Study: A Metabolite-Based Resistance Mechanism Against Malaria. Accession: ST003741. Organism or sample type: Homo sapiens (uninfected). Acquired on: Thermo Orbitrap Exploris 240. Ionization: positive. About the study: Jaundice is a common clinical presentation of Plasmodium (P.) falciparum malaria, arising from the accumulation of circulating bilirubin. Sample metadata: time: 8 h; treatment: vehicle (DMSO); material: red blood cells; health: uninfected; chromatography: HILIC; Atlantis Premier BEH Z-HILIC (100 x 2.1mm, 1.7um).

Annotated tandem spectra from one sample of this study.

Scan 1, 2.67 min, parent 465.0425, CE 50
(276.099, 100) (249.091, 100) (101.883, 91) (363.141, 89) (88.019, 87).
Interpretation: No confident match or formula.

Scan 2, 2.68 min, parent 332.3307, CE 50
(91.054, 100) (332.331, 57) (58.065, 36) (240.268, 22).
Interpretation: Benzyl-dimethyl-tetradecylammonium, CCCCCCCCCCCCCC[N+](C)(C)Cc1ccccc1 or a close isomer (C23H42N, [M]+). (p = 0.97).
Chance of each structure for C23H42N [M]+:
Benzyl-dimethyl-tetradecylammonium, CCCCCCCCCCCCCC[N+](C)(C)Cc1ccccc1, p=0.97
not listed, p=0.03
Assigned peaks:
332.331: C23H42N+ (precursor)
240.268: C16H34N+
91.054: C7H7+
58.065: C3H8N+

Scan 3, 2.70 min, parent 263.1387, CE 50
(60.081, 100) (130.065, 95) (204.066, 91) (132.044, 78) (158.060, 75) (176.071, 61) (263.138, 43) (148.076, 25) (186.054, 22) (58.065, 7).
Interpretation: Composition C14H19N2O3+; not identified further. (p = 1.00).
Assigned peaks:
263.138: C14H19N2O3+ (precursor)
204.066: C11H10NO3+
186.054: C11H8NO2+
176.071: C10H10NO2+
158.060: C10H8NO+
148.076: C9H10NO+
132.044: C8H6NO+
130.065: C9H8N+
60.081: C3H10N+
58.065: C3H8N+
